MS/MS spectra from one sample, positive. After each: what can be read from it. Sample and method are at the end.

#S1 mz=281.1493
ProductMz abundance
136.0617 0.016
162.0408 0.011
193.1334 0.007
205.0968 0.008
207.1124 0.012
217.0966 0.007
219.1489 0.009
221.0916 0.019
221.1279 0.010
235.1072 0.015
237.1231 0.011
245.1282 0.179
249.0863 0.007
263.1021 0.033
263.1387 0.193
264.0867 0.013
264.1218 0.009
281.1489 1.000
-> Composition C14H21N2O4+; not identified further. Estimated probability 0.99. RT = 1.7 min.
Peak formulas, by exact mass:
  281.1489: C14H21N2O4+ (precursor)
  263.1387: C14H19N2O3+ (loss of H2O)
  245.1282: C14H17N2O2+ (loss of 2 H2O)
  237.1231: C12H17N2O3+ (loss of C2H4O)
  235.1072: C12H15N2O3+ (loss of C2H6O)
  221.1279: C12H17N2O2+ (loss of C2H4O2)
  221.0916: C11H13N2O3+ (loss of C3H8O)
  219.1489: C13H19N2O+ (loss of CH2O3)
  207.1124: C11H15N2O2+ (loss of C3H6O2)
  205.0968: C11H13N2O2+ (loss of C3H8O2)
Structure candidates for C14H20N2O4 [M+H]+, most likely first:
  NCCCC(NC(Cc1ccccc1)C(=O)O)C(=O)O 0.16
  2,5-bis(propylamino)terephthalic acid, CCCNc1cc(C(=O)O)c(NCCC)cc1C(=O)O 0.09
  not listed 0.75

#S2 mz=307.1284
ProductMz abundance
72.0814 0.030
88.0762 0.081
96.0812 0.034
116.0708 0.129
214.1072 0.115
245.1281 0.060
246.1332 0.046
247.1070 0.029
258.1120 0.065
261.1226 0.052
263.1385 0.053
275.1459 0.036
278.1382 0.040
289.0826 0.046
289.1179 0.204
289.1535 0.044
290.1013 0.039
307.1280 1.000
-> Composition C15H19N2O5+; not identified further. Estimated probability 0.99. RT = 1.8 min.
Peak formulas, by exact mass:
  307.1280: C15H19N2O5+ (precursor)
  289.1179: C15H17N2O4+ (loss of H2O)
  245.1281: C14H17N2O2+ (loss of CH2O3)
  214.1072: C10H16NO4+ (loss of C5H3NO)
  116.0708: C5H10NO2+
  96.0812: C6H10N+
  88.0762: C4H10NO+
  72.0814: C4H10N+

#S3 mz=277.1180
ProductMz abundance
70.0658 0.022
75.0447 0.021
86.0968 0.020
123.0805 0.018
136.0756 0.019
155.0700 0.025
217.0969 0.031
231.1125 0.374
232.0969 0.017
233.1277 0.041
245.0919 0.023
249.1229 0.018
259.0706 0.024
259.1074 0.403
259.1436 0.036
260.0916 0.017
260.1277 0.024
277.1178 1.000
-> Composition C14H17N2O4+; not identified further. Estimated probability 1.00. RT = 1.7 min.
Peak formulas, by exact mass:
  277.1178: C14H17N2O4+ (precursor)
  260.0916: C14H14NO4+ (loss of NH3)
  259.1074: C14H15N2O3+ (loss of H2O)
  249.1229: C13H17N2O3+ (loss of CO)
  245.0919: C13H13N2O3+ (loss of CH4O)
  232.0969: C13H14NO3+ (loss of CH3NO)
  231.1125: C13H15N2O2+ (loss of CH2O2)
  217.0969: C12H13N2O2+ (loss of C2H4O2)
  155.0700: C8H11O3+
  136.0756: C8H10NO+
  123.0805: C8H11O+
  86.0968: C5H12N+
  75.0447: C3H7O2+
  70.0658: C4H8N+

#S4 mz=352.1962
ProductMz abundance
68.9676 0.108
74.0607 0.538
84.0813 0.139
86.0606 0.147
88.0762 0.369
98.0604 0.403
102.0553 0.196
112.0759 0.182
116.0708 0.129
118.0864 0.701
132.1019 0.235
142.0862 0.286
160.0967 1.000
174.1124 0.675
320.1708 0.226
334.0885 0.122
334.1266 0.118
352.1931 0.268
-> Ion C15H30NO8+, likely [M+H]+ of C15H29NO8; structure open. Estimated probability 0.95. RT = 1.7 min.
Peak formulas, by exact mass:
  352.1931: C15H30NO8+ (precursor)
  320.1708: C14H26NO7+ (loss of CH4O)
  174.1124: C8H16NO3+
  160.0967: C7H14NO3+
  142.0862: C7H12NO2+
  132.1019: C6H14NO2+
  118.0864: C5H12NO2+
  116.0708: C5H10NO2+
  112.0759: C6H10NO+
  102.0553: C4H8NO2+
  98.0604: C5H8NO+
  88.0762: C4H10NO+
  86.0606: C4H8NO+
  84.0813: C5H10N+
  74.0607: C3H8NO+

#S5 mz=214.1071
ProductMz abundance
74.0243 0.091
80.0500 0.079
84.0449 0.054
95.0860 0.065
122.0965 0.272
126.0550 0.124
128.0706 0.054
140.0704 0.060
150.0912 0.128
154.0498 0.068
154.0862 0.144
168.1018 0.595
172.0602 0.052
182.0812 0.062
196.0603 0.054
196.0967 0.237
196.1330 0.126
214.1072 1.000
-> Ion C10H16NO4+, likely [M+H]+ of C10H15NO4; structure open. Estimated probability 0.98. RT = 1.6 min.
Peak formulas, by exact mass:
  214.1072: C10H16NO4+ (precursor)
  196.0967: C10H14NO3+ (loss of H2O)
  182.0812: C9H12NO3+ (loss of CH4O)
  172.0602: C7H10NO4+ (loss of C3H6)
  168.1018: C9H14NO2+ (loss of CH2O2)
  154.0862: C8H12NO2+ (loss of C2H4O2)
  154.0498: C7H8NO3+ (loss of C3H8O)
  150.0912: C9H12NO+ (loss of CH2O2 + H2O)
  140.0704: C7H10NO2+ (loss of C3H6O2)
  128.0706: C6H10NO2+ (loss of C4H6O2)
  126.0550: C6H8NO2+ (loss of C4H8O2)
  122.0965: C8H12N+ (loss of C2H4O4)
  95.0860: C7H11+
  84.0449: C4H6NO+
  80.0500: C5H6N+
  74.0243: C2H4NO2+

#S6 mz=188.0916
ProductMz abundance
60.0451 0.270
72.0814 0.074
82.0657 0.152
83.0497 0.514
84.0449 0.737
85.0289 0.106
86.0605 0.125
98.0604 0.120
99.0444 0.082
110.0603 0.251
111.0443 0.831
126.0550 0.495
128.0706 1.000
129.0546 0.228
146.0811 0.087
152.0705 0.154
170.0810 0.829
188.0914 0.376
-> Composition C8H14NO4+; not identified further. Class: Organooxygen compounds. May be an in-source fragment. Estimated probability 1.00. RT = 1.6 min.
Peak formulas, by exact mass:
  188.0914: C8H14NO4+ (precursor)
  170.0810: C8H12NO3+ (loss of H2O)
  152.0705: C8H10NO2+ (loss of 2 H2O)
  146.0811: C6H12NO3+ (loss of C2H2O)
  129.0546: C6H9O3+ (loss of C2H5NO)
  128.0706: C6H10NO2+ (loss of C2H4O2)
  126.0550: C6H8NO2+ (loss of C2H6O2)
  111.0443: C6H7O2+ (loss of C2H7NO2)
  110.0603: C6H8NO+ (loss of C2H6O3)
  99.0444: C5H7O2+ (loss of C3H7NO2)
  98.0604: C5H8NO+ (loss of C3H6O3)
  86.0605: C4H8NO+
  85.0289: C4H5O2+
  84.0449: C4H6NO+
  83.0497: C5H7O+
  82.0657: C5H8N+
  72.0814: C4H10N+
  60.0451: C2H6NO+

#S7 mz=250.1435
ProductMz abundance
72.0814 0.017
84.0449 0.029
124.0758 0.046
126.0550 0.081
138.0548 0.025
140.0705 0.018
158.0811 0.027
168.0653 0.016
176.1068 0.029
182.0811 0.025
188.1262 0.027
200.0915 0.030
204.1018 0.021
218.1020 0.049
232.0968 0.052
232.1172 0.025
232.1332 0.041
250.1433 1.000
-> Composition C14H20NO3+; not identified further. Estimated probability 0.97. RT = 1.4 min.
Peak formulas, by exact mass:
  250.1433: C14H20NO3+ (precursor)
  232.1332: C14H18NO2+ (loss of H2O)
  204.1018: C12H14NO2+ (loss of C2H6O)
  182.0811: C9H12NO3+ (loss of C5H8)
  176.1068: C11H14NO+ (loss of C3H6O2)
  168.0653: C8H10NO3+ (loss of C6H10)
  158.0811: C7H12NO3+ (loss of C7H8)
  140.0705: C7H10NO2+
  138.0548: C7H8NO2+
  126.0550: C6H8NO2+
  124.0758: C7H10NO+
  84.0449: C4H6NO+
  72.0814: C4H10N+

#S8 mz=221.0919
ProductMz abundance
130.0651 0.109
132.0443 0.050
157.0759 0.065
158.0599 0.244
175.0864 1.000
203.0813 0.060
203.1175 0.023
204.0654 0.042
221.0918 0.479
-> Ion C11H13N2O3+, likely [M+H]+ of C11H12N2O3; structure open. Estimated probability 0.97. RT = 1.5 min.
Peak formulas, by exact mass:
  221.0918: C11H13N2O3+ (precursor)
  204.0654: C11H10NO3+ (loss of NH3)
  203.0813: C11H11N2O2+ (loss of H2O)
  175.0864: C10H11N2O+ (loss of CH2O2)
  158.0599: C10H8NO+ (loss of CH5NO2)
  157.0759: C10H9N2+ (loss of CH2O2 + H2O)
  132.0443: C8H6NO+ (loss of C3H7NO2)
  130.0651: C9H8N+ (loss of C2H5NO3)
Structure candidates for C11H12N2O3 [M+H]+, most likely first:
  Oxindolylalanine, NC(CC1C(=O)Nc2ccccc21)C(=O)O 0.52
  O=C(O)C1CC2c3ccccc3NOC2N1 0.04
  2-(3-amino-2-oxo-3,4-dihydro-1H-quinolin-4-yl)acetic acid, NC1C(=O)Nc2ccccc2C1CC(=O)O 0.04
  O=C(O)C1CC2(O)c3ccccc3NC2N1 0.03
  not listed 0.37

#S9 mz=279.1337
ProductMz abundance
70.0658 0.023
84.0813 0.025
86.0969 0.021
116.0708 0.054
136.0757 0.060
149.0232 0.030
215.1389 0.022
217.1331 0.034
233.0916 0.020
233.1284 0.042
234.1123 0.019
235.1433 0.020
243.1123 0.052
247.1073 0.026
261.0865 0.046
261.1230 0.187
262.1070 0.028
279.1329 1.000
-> Composition C14H19N2O4+; not identified further. Estimated probability 0.99. RT = 1.7 min.
Peak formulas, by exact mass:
  279.1329: C14H19N2O4+ (precursor)
  262.1070: C14H16NO4+ (loss of NH3)
  261.1230: C14H17N2O3+ (loss of H2O)
  247.1073: C13H15N2O3+ (loss of CH4O)
  243.1123: C14H15N2O2+ (loss of 2 H2O)
  234.1123: C13H16NO3+ (loss of CH3NO)
  233.1284: C13H17N2O2+ (loss of CH2O2)
  233.0916: C12H13N2O3+ (loss of C2H6O)
  217.1331: C13H17N2O+ (loss of CH2O3)
  149.0232: C8H5O3+
  136.0757: C8H10NO+
  116.0708: C5H10NO2+
  86.0969: C5H12N+
  84.0813: C5H10N+
  70.0658: C4H8N+

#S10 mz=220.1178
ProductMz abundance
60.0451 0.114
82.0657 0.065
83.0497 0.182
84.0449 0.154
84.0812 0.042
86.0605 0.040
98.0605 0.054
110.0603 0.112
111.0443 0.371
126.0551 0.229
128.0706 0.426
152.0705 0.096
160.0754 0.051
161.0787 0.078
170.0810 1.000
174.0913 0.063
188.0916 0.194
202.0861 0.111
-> Ion C9H18NO5+, likely [M+H]+ of C9H17NO5; structure open. Class: Organooxygen compounds. Estimated probability 0.96. RT = 1.6 min.
Peak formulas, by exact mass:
  188.0916: C8H14NO4+ (loss of CH4O)
  170.0810: C8H12NO3+ (loss of CH6O2)
  152.0705: C8H10NO2+ (loss of CH8O3)
  128.0706: C6H10NO2+ (loss of C3H8O3)
  126.0551: C6H8NO2+ (loss of C3H10O3)
  111.0443: C6H7O2+
  110.0603: C6H8NO+
  98.0605: C5H8NO+
  84.0812: C5H10N+
  84.0449: C4H6NO+
  83.0497: C5H7O+
  82.0657: C5H8N+
  60.0451: C2H6NO+

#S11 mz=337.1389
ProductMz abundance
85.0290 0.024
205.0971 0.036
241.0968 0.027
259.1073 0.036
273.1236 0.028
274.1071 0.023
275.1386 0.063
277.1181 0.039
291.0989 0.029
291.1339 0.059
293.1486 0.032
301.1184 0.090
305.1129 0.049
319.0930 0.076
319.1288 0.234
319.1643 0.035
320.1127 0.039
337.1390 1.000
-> Composition C16H21N2O6+; not identified further. Estimated probability 0.99. RT = 1.7 min.
Peak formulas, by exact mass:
  337.1390: C16H21N2O6+ (precursor)
  320.1127: C16H18NO6+ (loss of NH3)
  319.1288: C16H19N2O5+ (loss of H2O)
  305.1129: C15H17N2O5+ (loss of CH4O)
  301.1184: C16H17N2O4+ (loss of 2 H2O)
  291.1339: C15H19N2O4+ (loss of CH2O2)
  291.0989: C14H15N2O5+ (loss of C2H6O)
  277.1181: C14H17N2O4+ (loss of C2H4O2)
  275.1386: C15H19N2O3+ (loss of CH2O3)
  274.1071: C15H16NO4+ (loss of CH5NO2)
  273.1236: C15H17N2O3+ (loss of CH2O2 + H2O)
  259.1073: C14H15N2O3+ (loss of C2H6O3)
  241.0968: C14H13N2O2+ (loss of C2H8O4)
  205.0971: C11H13N2O2+
  85.0290: C4H5O2+

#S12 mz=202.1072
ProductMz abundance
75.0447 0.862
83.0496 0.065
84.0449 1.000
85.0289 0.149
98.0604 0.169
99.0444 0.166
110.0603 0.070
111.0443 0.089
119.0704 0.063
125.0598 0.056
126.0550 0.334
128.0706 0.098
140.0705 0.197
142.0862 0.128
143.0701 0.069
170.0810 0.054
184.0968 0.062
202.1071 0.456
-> Composition C9H16NO4+; not identified further. Estimated probability 1.00. RT = 1.6 min.
Peak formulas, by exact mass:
  202.1071: C9H16NO4+ (precursor)
  184.0968: C9H14NO3+ (loss of H2O)
  170.0810: C8H12NO3+ (loss of CH4O)
  143.0701: C7H11O3+ (loss of C2H5NO)
  142.0862: C7H12NO2+ (loss of C2H4O2)
  140.0705: C7H10NO2+ (loss of C2H6O2)
  128.0706: C6H10NO2+ (loss of C3H6O2)
  126.0550: C6H8NO2+ (loss of C3H8O2)
  125.0598: C7H9O2+ (loss of C2H7NO2)
  119.0704: C5H11O3+ (loss of C4H5NO)
  111.0443: C6H7O2+ (loss of C3H9NO2)
  110.0603: C6H8NO+ (loss of C3H8O3)
  99.0444: C5H7O2+
  98.0604: C5H8NO+
  85.0289: C4H5O2+
  84.0449: C4H6NO+
  83.0496: C5H7O+
  75.0447: C3H7O2+

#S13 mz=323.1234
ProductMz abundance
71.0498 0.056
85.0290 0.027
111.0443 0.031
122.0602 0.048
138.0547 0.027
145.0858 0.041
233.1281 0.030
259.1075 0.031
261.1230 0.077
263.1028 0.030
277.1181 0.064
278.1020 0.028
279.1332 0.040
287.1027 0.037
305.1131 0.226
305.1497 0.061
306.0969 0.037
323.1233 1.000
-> Composition C15H19N2O6+; not identified further. Estimated probability 0.99. RT = 1.6 min.
Peak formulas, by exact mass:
  323.1233: C15H19N2O6+ (precursor)
  306.0969: C15H16NO6+ (loss of NH3)
  305.1131: C15H17N2O5+ (loss of H2O)
  287.1027: C15H15N2O4+ (loss of 2 H2O)
  278.1020: C14H16NO5+ (loss of CH3NO)
  277.1181: C14H17N2O4+ (loss of CH2O2)
  263.1028: C13H15N2O4+ (loss of C2H4O2)
  261.1230: C14H17N2O3+ (loss of CH2O3)
  259.1075: C14H15N2O3+ (loss of CH2O2 + H2O)
  233.1281: C13H17N2O2+ (loss of C2H2O4)
  145.0858: C7H13O3+
  138.0547: C7H8NO2+
  122.0602: C7H8NO+
  111.0443: C6H7O2+
  85.0290: C4H5O2+
  71.0498: C4H7O+

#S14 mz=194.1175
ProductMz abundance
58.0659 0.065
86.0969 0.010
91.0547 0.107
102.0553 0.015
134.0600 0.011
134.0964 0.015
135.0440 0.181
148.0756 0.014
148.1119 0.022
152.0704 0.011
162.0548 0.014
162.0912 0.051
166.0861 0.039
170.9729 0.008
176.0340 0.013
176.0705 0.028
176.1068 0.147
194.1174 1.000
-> Composition C11H16NO2+; not identified further. Estimated probability 0.99. RT = 1.7 min.
Peak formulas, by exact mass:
  194.1174: C11H16NO2+ (precursor)
  176.1068: C11H14NO+ (loss of H2O)
  166.0861: C9H12NO2+ (loss of C2H4)
  162.0912: C10H12NO+ (loss of CH4O)
  152.0704: C8H10NO2+ (loss of C3H6)
  148.1119: C10H14N+ (loss of CH2O2)
  148.0756: C9H10NO+ (loss of C2H6O)
  135.0440: C8H7O2+ (loss of C3H9N)
  134.0964: C9H12N+ (loss of C2H4O2)
  134.0600: C8H8NO+ (loss of C3H8O)
  102.0553: C4H8NO2+ (loss of C7H8)
  91.0547: C7H7+
  86.0969: C5H12N+
  58.0659: C3H8N+

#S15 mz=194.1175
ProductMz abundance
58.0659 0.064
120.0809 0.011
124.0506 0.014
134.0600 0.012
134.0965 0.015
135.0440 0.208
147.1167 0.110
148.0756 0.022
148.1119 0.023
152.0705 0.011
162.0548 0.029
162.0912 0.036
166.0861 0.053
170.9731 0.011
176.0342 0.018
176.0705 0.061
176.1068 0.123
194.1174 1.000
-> Composition C11H16NO2+; not identified further. Estimated probability 1.00. RT = 1.6 min.
Peak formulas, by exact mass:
  194.1174: C11H16NO2+ (precursor)
  176.1068: C11H14NO+ (loss of H2O)
  166.0861: C9H12NO2+ (loss of C2H4)
  162.0912: C10H12NO+ (loss of CH4O)
  152.0705: C8H10NO2+ (loss of C3H6)
  148.1119: C10H14N+ (loss of CH2O2)
  148.0756: C9H10NO+ (loss of C2H6O)
  135.0440: C8H7O2+ (loss of C3H9N)
  134.0965: C9H12N+ (loss of C2H4O2)
  134.0600: C8H8NO+ (loss of C3H8O)
  120.0809: C8H10N+ (loss of C3H6O2)
  58.0659: C3H8N+

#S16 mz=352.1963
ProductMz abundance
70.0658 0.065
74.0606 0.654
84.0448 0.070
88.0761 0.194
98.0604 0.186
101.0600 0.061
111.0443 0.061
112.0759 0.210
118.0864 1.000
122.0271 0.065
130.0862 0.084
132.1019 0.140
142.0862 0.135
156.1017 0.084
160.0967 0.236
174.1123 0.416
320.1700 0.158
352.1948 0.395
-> Ion C15H30NO8+, likely [M+H]+ of C15H29NO8; structure open. Estimated probability 0.96. RT = 1.6 min.
Peak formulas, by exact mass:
  352.1948: C15H30NO8+ (precursor)
  320.1700: C14H26NO7+ (loss of CH4O)
  174.1123: C8H16NO3+
  160.0967: C7H14NO3+
  156.1017: C8H14NO2+
  142.0862: C7H12NO2+
  132.1019: C6H14NO2+
  130.0862: C6H12NO2+
  118.0864: C5H12NO2+
  112.0759: C6H10NO+
  111.0443: C6H7O2+
  101.0600: C5H9O2+
  98.0604: C5H8NO+
  88.0761: C4H10NO+
  84.0448: C4H6NO+
  74.0606: C3H8NO+
  70.0658: C4H8N+

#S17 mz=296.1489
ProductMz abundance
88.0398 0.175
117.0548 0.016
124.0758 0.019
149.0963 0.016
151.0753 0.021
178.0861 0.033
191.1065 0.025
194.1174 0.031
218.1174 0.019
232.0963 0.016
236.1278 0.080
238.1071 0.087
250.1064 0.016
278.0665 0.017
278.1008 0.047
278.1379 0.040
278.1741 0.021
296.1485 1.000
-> Composition C15H22NO5+; not identified further. Estimated probability 0.99. RT = 1.5 min.
Peak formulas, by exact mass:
  296.1485: C15H22NO5+ (precursor)
  238.1071: C12H16NO4+ (loss of C3H6O)
  236.1278: C13H18NO3+ (loss of C2H4O2)
  232.0963: C13H14NO3+ (loss of C2H8O2)
  218.1174: C13H16NO2+ (loss of C2H6O3)
  194.1174: C11H16NO2+
  191.1065: C12H15O2+
  178.0861: C10H12NO2+
  151.0753: C9H11O2+
  149.0963: C10H13O+
  124.0758: C7H10NO+
  117.0548: C5H9O3+
  88.0398: C3H6NO2+

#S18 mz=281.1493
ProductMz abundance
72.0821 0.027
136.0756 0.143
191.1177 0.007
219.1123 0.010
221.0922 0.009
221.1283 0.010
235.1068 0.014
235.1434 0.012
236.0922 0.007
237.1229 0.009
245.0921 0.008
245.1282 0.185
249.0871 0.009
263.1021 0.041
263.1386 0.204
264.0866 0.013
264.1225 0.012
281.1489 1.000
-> Composition C14H21N2O4+; not identified further. Estimated probability 0.95. RT = 1.6 min.
Peak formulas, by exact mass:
  281.1489: C14H21N2O4+ (precursor)
  264.1225: C14H18NO4+ (loss of NH3)
  263.1386: C14H19N2O3+ (loss of H2O)
  245.1282: C14H17N2O2+ (loss of 2 H2O)
  237.1229: C12H17N2O3+ (loss of C2H4O)
  221.1283: C12H17N2O2+ (loss of C2H4O2)
  221.0922: C11H13N2O3+ (loss of C3H8O)
  219.1123: C12H15N2O2+ (loss of C2H6O2)
  136.0756: C8H10NO+

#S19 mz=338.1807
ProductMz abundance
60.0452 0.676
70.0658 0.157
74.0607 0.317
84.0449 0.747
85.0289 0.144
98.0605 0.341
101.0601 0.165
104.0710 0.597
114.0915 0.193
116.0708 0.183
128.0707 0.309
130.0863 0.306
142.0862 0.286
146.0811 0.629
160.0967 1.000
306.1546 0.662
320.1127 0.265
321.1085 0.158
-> Ion C14H28NO8+, likely [M+H]+ of C14H27NO8; structure open. Class: Organooxygen compounds. Estimated probability 0.96. RT = 1.5 min.
Peak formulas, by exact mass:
  306.1546: C13H24NO7+ (loss of CH4O)
  160.0967: C7H14NO3+
  146.0811: C6H12NO3+
  142.0862: C7H12NO2+
  130.0863: C6H12NO2+
  128.0707: C6H10NO2+
  116.0708: C5H10NO2+
  114.0915: C6H12NO+
  104.0710: C4H10NO2+
  101.0601: C5H9O2+
  98.0605: C5H8NO+
  85.0289: C4H5O2+
  84.0449: C4H6NO+
  74.0607: C3H8NO+
  70.0658: C4H8N+
  60.0452: C2H6NO+

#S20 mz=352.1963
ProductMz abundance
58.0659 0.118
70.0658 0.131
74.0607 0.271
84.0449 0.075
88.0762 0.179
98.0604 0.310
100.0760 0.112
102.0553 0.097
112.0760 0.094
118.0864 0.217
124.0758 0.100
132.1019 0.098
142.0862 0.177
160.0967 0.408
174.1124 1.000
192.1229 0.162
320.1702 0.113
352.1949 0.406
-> Composition C15H30NO8+; not identified further. Estimated probability 1.00. RT = 1.5 min.
Peak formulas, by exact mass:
  352.1949: C15H30NO8+ (precursor)
  320.1702: C14H26NO7+ (loss of CH4O)
  192.1229: C8H18NO4+
  174.1124: C8H16NO3+
  160.0967: C7H14NO3+
  142.0862: C7H12NO2+
  132.1019: C6H14NO2+
  124.0758: C7H10NO+
  118.0864: C5H12NO2+
  112.0760: C6H10NO+
  102.0553: C4H8NO2+
  100.0760: C5H10NO+
  98.0604: C5H8NO+
  88.0762: C4H10NO+
  84.0449: C4H6NO+
  74.0607: C3H8NO+
  70.0658: C4H8N+
  58.0659: C3H8N+

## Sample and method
Source given for the study: environmental samples
Extract: PPL solid-phase extraction
Material: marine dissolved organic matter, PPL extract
Method: laboratory 9
Dataset: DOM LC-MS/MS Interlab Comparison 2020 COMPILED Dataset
